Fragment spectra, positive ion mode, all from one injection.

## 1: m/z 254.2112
55.0550 14 C4H7+
67.0549 27 C5H7+
69.0705 14 C5H9+
71.0498 36 C4H7O+
79.0547 17 C6H7+
81.0704 63 C6H9+
83.0860 26 C6H11+
84.0813 33
85.0653 100 C5H9O+
91.0546 14 C7H7+
93.0702 51 C7H9+
95.0858 22 C7H11+
105.0700 17 C8H9+
107.0857 26 C8H11+
109.1014 25 C8H13+
119.0855 23 C9H11+
120.0890 9
121.1012 10 C9H13+
135.1166 11 C10H15+
137.0960 29 C9H13O+
147.1168 8
219.1737 16 C15H23O+ (H2O + NH3 lost)
The ion is C15H28NO2+. CE 27.5.

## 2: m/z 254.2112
55.0551 4 C4H7+
67.0549 12 C5H7+
69.0706 3
71.0498 37 C4H7O+
81.0705 4
83.0861 7 C6H11+
84.0813 30
85.0653 100 C5H9O+
91.0547 4
93.0702 16 C7H9+
95.0860 4 C7H11+
105.0701 4
107.0859 13 C8H11+
135.1167 5 C10H15+
The ion is C15H28NO2+. CE 27.5.

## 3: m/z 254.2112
67.0548 24 C5H7+
69.0706 49 C5H9+
79.0546 22 C6H7+
81.0704 100 C6H9+
91.0546 24 C7H7+
93.0702 71 C7H9+
95.0859 62 C7H11+
105.0702 65 C8H9+
107.0858 64 C8H11+
109.1016 46 C8H13+
119.0855 46 C9H11+
121.1013 52 C9H13+
123.1168 24 C9H15+
131.0854 24 C10H11+
133.1008 24 C10H13+
135.1166 34 C10H15+
145.1006 38
147.1167 24
159.1167 50 C12H15+ (C3H13NO2 lost)
161.1318 21 C12H17+ (C3H11NO2 lost)
201.1638 23 C15H21+ (2 H2O + NH3 lost)
219.1746 49 C15H23O+ (H2O + NH3 lost)
The ion is C15H28NO2+. CE 27.5.

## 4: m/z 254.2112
55.0551 19 C4H7+
67.0549 27 C5H7+
69.0705 57 C5H9+
79.0547 21 C6H7+
81.0704 49 C6H9+
91.0548 20 C7H7+
93.0702 37 C7H9+
94.0736 15
95.0859 100 C7H11+
96.0892 19
105.0701 55 C8H9+
106.0736 28
107.0859 34 C8H11+
109.1014 23 C8H13+
111.1170 16 C8H15+
119.0857 42 C9H11+
120.0889 29
133.1010 22 C10H13+
134.1045 17
159.1167 16 C12H15+ (C3H13NO2 lost)
176.1513 29
236.1727 26
Likely formula C15H24O2 ([M+NH4]+, ion C15H28NO2+). CE 27.5.

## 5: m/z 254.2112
55.0550 24 C4H7+
67.0549 36 C5H7+
69.0342 28 C4H5O+
71.0497 19 C4H7O+
79.0546 32 C6H7+
81.0704 100 C6H9+
91.0545 35 C7H7+
93.0702 70 C7H9+
95.0858 55 C7H11+
105.0701 65 C8H9+
106.0734 17
107.0857 77 C8H11+
109.1014 42 C8H13+
119.0854 46 C9H11+
121.1011 20 C9H13+
131.0854 26 C10H11+
133.1010 30 C10H13+
135.1165 35 C10H15+
145.1010 49
159.1169 31 C12H15+ (C3H13NO2 lost)
161.1323 21 C12H17+ (C3H11NO2 lost)
201.1633 25 C15H21+ (2 H2O + NH3 lost)
Likely formula C15H24O2 ([M+NH4]+, ion C15H28NO2+). CE 27.5.

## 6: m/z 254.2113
55.0550 11 C4H7+
67.0549 11 C5H7+
69.0706 20 C5H9+
79.0547 24 C6H7+
81.0704 27 C6H9+
83.0861 5 C6H11+
91.0546 14 C7H7+
93.0702 44 C7H9+
95.0859 31 C7H11+
105.0701 21 C8H9+
107.0858 100 C8H11+
109.1014 20 C8H13+
119.0856 9 C9H11+
121.1012 27 C9H13+
133.1012 18 C10H13+
135.1167 31 C10H15+
145.1012 17
147.1172 6
159.1171 6 C12H15+ (C3H13NO2 lost)
191.1790 7 C14H23+ (CH5NO2 lost)
201.1634 10 C15H21+ (2 H2O + NH3 lost)
219.1741 85 C15H23O+ (H2O + NH3 lost)
Likely formula C15H24O2 ([M+NH4]+, ion C15H28NO2+). CE 27.5.

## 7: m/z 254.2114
55.0550 20 C4H7+
67.0549 33 C5H7+
69.0705 21 C5H9+
71.0497 37 C4H7O+
79.0548 29 C6H7+
81.0704 100 C6H9+
85.0653 23 C5H9O+
91.0546 23 C7H7+
93.0702 61 C7H9+
95.0858 56 C7H11+
97.0652 17 C6H9O+
105.0701 40 C8H9+
107.0857 72 C8H11+
109.1012 33 C8H13+
119.0856 28 C9H11+
121.1013 33 C9H13+
131.0856 15 C10H11+
133.1011 12 C10H13+
145.1010 21
149.1323 16 C11H17+
159.1168 18 C12H15+ (C3H13NO2 lost)
201.1632 12 C15H21+ (2 H2O + NH3 lost)
Likely formula C15H24O2 ([M+NH4]+, ion C15H28NO2+). CE 27.5.

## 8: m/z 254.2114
55.0550 17 C4H7+
67.0549 54 C5H7+
69.0705 22 C5H9+
79.0547 34 C6H7+
81.0704 62 C6H9+
83.0497 29 C5H7O+
84.0530 15
91.0546 31 C7H7+
93.0702 46 C7H9+
95.0859 31 C7H11+
105.0701 44 C8H9+
107.0857 46 C8H11+
109.1014 100 C8H13+
119.0856 40 C9H11+
121.1013 21 C9H13+
131.0855 17 C10H11+
133.1010 17 C10H13+
135.1167 25 C10H15+
145.1010 32
159.1168 23 C12H15+ (C3H13NO2 lost)
201.1635 27 C15H21+ (2 H2O + NH3 lost)
219.1741 33 C15H23O+ (H2O + NH3 lost)
The ion is C15H28NO2+. CE 27.5.

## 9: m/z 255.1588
79.0547 12 C6H7+
81.0703 7 C6H9+
91.0546 11 C7H7+
93.0702 100 C7H9+
95.0858 17 C7H11+
97.0651 33 C6H9O+
105.0701 12 C8H9+
107.0857 79 C8H11+
121.0649 14 C8H9O+
121.1011 16 C9H13+
135.0802 8 C9H11O+
135.1168 14 C10H15+
139.0752 95 C8H11O2+
149.1324 30 C11H17+
153.0908 21 C9H13O2+
159.1166 8 C12H15+ (C2H8O4 lost)
173.1324 6 C13H17+ (CH6O4 lost)
191.1427 12 C13H19O+ (CH2O2 + H2O lost)
195.1383 7 C12H19O2+ (C2H4O2 lost)
209.1533 17 C13H21O2+ (CH2O2 lost)
219.1378 14 C14H19O2+ (2 H2O lost)
237.1482 12 C14H21O3+ (H2O lost)
The ion is C14H23O4+. CE 27.5.

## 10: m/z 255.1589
79.0548 14 C6H7+
81.0704 14 C6H9+
91.0547 9 C7H7+
93.0702 100 C7H9+
95.0858 19 C7H11+
97.0650 36 C6H9O+
105.0702 14 C8H9+
107.0858 82 C8H11+
119.0853 10 C9H11+
121.0648 15 C8H9O+
121.1012 18 C9H13+
131.0855 10 C10H11+
135.0803 11 C9H11O+
135.1168 15 C10H15+
139.0752 98 C8H11O2+
149.1324 30 C11H17+
153.0907 20 C9H13O2+
159.1166 10 C12H15+ (C2H8O4 lost)
191.1428 10 C13H19O+ (CH2O2 + H2O lost)
209.1535 16 C13H21O2+ (CH2O2 lost)
219.1378 13 C14H19O2+ (2 H2O lost)
237.1478 15
The ion is C14H23O4+. CE 27.5.

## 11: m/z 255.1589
69.0705 9 C5H9+
79.0547 13 C6H7+
81.0704 11 C6H9+
91.0546 15 C7H7+
93.0702 100 C7H9+
95.0858 21 C7H11+
97.0651 33 C6H9O+
105.0700 12 C8H9+
107.0857 83 C8H11+
119.0856 8 C9H11+
121.0648 16 C8H9O+
121.1012 16 C9H13+
131.0856 8 C10H11+
135.1167 16 C10H15+
139.0752 91 C8H11O2+
149.1323 29 C11H17+
153.0908 22 C9H13O2+
159.1165 9 C12H15+ (C2H8O4 lost)
191.1427 14 C13H19O+ (CH2O2 + H2O lost)
209.1534 18 C13H21O2+ (CH2O2 lost)
219.1377 11 C14H19O2+ (2 H2O lost)
237.1482 13 C14H21O3+ (H2O lost)
The ion is C14H23O4+. CE 27.5.

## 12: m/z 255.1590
67.0549 23 C5H7+
69.0705 29 C5H9+
81.0704 34 C6H9+
91.0546 17 C7H7+
93.0702 65 C7H9+
95.0859 33 C7H11+
97.0652 17 C6H9O+
105.0702 69 C8H9+
107.0858 70 C8H11+
109.1014 79 C8H13+
119.0856 95 C9H11+
121.1013 44 C9H13+
133.1011 100 C10H13+
135.1167 16 C10H15+
139.0752 41 C8H11O2+
145.1011 25 C11H13+
149.1326 19 C11H17+
159.1168 31 C12H15+ (C2H8O4 lost)
161.1323 91 C12H17+ (C2H6O4 lost)
173.1323 27 C13H17+ (CH6O4 lost)
201.1636 39
219.1742 33
Likely formula C14H22O4 ([M+H]+, ion C14H23O4+). CE 27.5.

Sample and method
Species named by the depositors: Illicium henryi
Mass spectrometer: Q Exactive
Dataset: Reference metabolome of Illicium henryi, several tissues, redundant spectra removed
